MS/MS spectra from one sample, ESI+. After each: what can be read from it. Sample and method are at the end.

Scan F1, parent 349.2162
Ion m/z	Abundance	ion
91.0541	135	C7H7+
105.0700	245	C8H9+
129.0698	254	C10H9+
131.0857	141	C10H11+
141.0700	217	C11H9+
143.0860	225	C11H11+
155.0857	283	C12H11+
157.1017	101	C12H13+
167.0859	222	C13H11+
169.1022	92	C13H13+
181.1018	254	C14H13+
183.1168	238	C14H15+
185.1318	218	C14H17+
195.1172	225	C15H15+
197.1327	99	C15H17+
207.1170	107	C16H15+
209.1323	251	C16H17+
221.1327	99	C17H17+
223.1491	134	C17H19+
238.1714	341	C18H22+•
303.2126	209
349.2172	999	C24H29O2+ precursor
The ion is C24H29O2+. Estimated probability 0.99. It comes off at 4.4 min.

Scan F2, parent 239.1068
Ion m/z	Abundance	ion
89.0595	35
105.9402	40
133.9679	47
153.0697	50	C12H9+
154.0780	268	C12H10+•
155.0864	46	C12H11+
165.0704	51	C13H9+
167.0854	83	C13H11+
178.0778	361	C14H10+•
179.0863	63	C14H11+
183.1018	53
193.1013	908	C15H13+
203.0852	180	C16H11+
206.0729	62
211.1119	145	C15H15O+
221.0963	999	C16H13O+
239.1070	856	C16H15O2+ precursor
The ion is C16H15O2+. Estimated probability 0.99. It comes off at 4.5 min.

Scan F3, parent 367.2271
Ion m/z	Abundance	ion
79.0544	742	C6H7+
81.0700	580	C6H9+
91.0543	839	C7H7+
93.0701	832	C7H9+
95.0855	489	C7H11+
105.0699	999	C8H9+
117.0698	697	C9H9+
129.0699	593	C10H9+
131.0856	704	C10H11+
143.0855	565	C11H11+
145.1013	614	C11H13+
155.0856	696	C12H11+
167.0857	637	C13H11+
169.1014	748	C13H13+
181.1016	574	C14H13+
193.1012	722	C15H13+
195.1173	525	C15H15+
221.0966	646	C16H13O+
237.1643	486	C18H21+
239.1063	643	C16H15O2+
349.2166	982	C24H29O2+
367.2275	878	C24H31O3+ precursor
The ion is C24H31O3+. Estimated probability 1.00. It comes off at 4.7 min.

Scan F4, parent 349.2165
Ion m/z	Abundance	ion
91.0548	213	C7H7+
93.0702	168	C7H9+
105.0703	199	C8H9+
129.0704	193	C10H9+
131.0863	253	C10H11+
141.0699	164	C11H9+
143.0864	176	C11H11+
155.0860	254	C12H11+
157.1010	147	C12H13+
167.0856	313	C13H11+
169.1011	310	C13H13+
181.1018	269	C14H13+
183.1178	102	C14H15+
185.1326	311	C14H17+
195.1181	255
197.1324	155	C15H17+
209.1329	244	C16H17+
237.1646	211	C18H21+
238.1730	298
303.2117	213	C23H27+
331.2067	255	C24H27O+
349.2169	999	C24H29O2+ precursor
The ion is C24H29O2+. Estimated probability 0.99. It comes off at 4.7 min.

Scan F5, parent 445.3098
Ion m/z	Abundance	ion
93.0701	550	C7H9+
95.0856	640	C7H11+
105.0699	428	C8H9+
107.0857	715	C8H11+
109.1014	569	C8H13+
119.0861	385	C9H11+
121.1014	456	C9H13+
133.1017	385	C10H13+
135.1170	450	C10H15+
145.1012	616	C11H13+
147.1174	277	C11H15+
157.1018	325	C12H13+
159.1169	499	C12H15+
171.1173	281	C13H15+
173.1331	289	C13H17+
183.1179	295	C14H15+
185.1331	332	C14H17+
195.1175	273	C15H15+
197.1335	306	C15H17+
211.1490	293	C16H19+
237.1645	287	C18H21+
445.3098	999	C31H41O2+ precursor
Ion formula probably C31H41O2+. Estimated probability 0.55. It comes off at 4.9 min.

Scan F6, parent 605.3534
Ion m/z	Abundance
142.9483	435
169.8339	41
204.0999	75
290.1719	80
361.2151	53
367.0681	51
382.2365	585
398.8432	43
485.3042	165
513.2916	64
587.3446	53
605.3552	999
No annotation. It comes off at 4.9 min.

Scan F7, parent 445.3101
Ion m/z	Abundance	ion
81.0702	318	C6H9+
93.0700	489	C7H9+
95.0856	381	C7H11+
105.0700	408	C8H9+
107.0857	369	C8H11+
119.0857	369	C9H11+
121.1013	290	C9H13+
131.0856	275	C10H11+
133.1014	430	C10H13+
135.1168	233	C10H15+
143.0858	246	C11H11+
145.1013	517	C11H13+
147.1170	210	C11H15+
157.1015	291	C12H13+
159.1170	261	C12H15+
171.1169	272	C13H15+
183.1168	298	C14H15+
185.1327	328	C14H17+
195.1172	256	C15H15+
197.1324	244	C15H17+
211.1486	204	C16H19+
445.3104	999	C31H41O2+ precursor
Ion formula probably C31H41O2+. Estimated probability 0.55. It comes off at 5.0 min.

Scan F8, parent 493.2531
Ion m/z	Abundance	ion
81.0703	50	C6H9+
83.0859	22
95.0858	59	C7H11+
109.1012	22
176.9925	383	C3H7NaO5P+
195.0031	853	C3H9NaO6P+
269.0407	66	C6H15NaO8P+
299.2580	493	C18H35O3+
339.2495	37	C18H36NaO4+
401.2058	145	C18H35NaO6P+
419.2177	18
475.2443	117	C21H41NaO8P+
493.2539	999	C21H43NaO9P+ precursor
Lipid LPG 15:0 (C21H43O9P, [M+Na]+); chains and positions are not fixed. Estimated probability 0.94. It comes off at 5.0 min.

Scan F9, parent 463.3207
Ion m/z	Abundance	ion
81.0701	597	C6H9+
93.0699	802	C7H9+
95.0856	959	C7H11+
105.0699	681	C8H9+
107.0855	818	C8H11+
109.1013	430	C8H13+
119.0856	770	C9H11+
121.1012	619	C9H13+
131.0854	571	C10H11+
133.1013	739	C10H13+
135.1166	405	C10H15+
145.1012	999	C11H13+
147.1169	505	C11H15+
159.1171	656	C12H15+
171.1168	694	C13H15+
183.1167	629	C14H15+
185.1324	717	C14H17+
187.1484	403	C14H19+
197.1326	557	C15H17+
211.1479	398	C16H19+
307.2412	464	C23H31+
463.3206	751	C31H43O3+ precursor
Ion formula probably C31H43O3+. Estimated probability 0.81. It comes off at 5.0 min.

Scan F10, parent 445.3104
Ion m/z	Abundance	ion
79.0545	128	C6H7+
81.0701	338	C6H9+
93.0699	394	C7H9+
95.0858	253	C7H11+
105.0701	356	C8H9+
107.0856	364	C8H11+
109.1014	223	C8H13+
119.0857	464	C9H11+
121.1013	271	C9H13+
131.0855	258	C10H11+
133.1016	299	C10H13+
143.0861	209	C11H11+
145.1013	460	C11H13+
157.1013	231	C12H13+
159.1172	342	C12H15+
171.1170	309	C13H15+
183.1168	208	C14H15+
185.1324	358	C14H17+
195.1171	258	C15H15+
197.1317	131	C15H17+
199.1481	120	C15H19+
445.3106	999	C31H41O2+ precursor
Ion formula probably C31H41O2+. Estimated probability 0.55. It comes off at 5.2 min.

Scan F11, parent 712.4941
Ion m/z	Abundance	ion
81.0703	187	C6H9+
83.1027	44
85.1012	47	C6H13+
95.0856	238	C7H11+
97.1011	67	C7H13+
109.1016	51	C8H13+
120.9663	861
123.1171	52	C9H15+
164.0083	858
168.1333	42
349.7293	49
523.4718	999	C33H63O4+
533.9806	49
549.4896	231	C35H65O4+
550.9598	59
571.4705	438	C37H63O4+
669.4437	175
712.4864	220	C39H71NO8P+ precursor
PE 34:4, C39H70NO8P, [M+H]+; phosphatidylethanolamine by its class-specific fragments. It comes off at 5.3 min.

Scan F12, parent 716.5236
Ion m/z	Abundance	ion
79.0545	34
81.0701	161	C6H9+
83.0859	84	C6H11+
93.0698	37
95.0856	158	C7H11+
97.1010	85	C7H13+
107.0856	21
109.1012	104	C8H13+
121.1010	47	C9H13+
135.1168	92	C10H15+
149.1327	27
175.9029	26
237.2216	47	C16H29O+
280.2633	36
575.4126	33
575.5045	999	C37H67O4+
phosphatidylethanolamine; PE 34:2; C39H74NO8P; [M+H]+. It comes off at 5.3 min.

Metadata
Species: Bacillus
MS platform: Q Exactive
Sample: medium: M solid medium; setting: 30 C incubation; strain: 6639
Project: Bacillus 6639
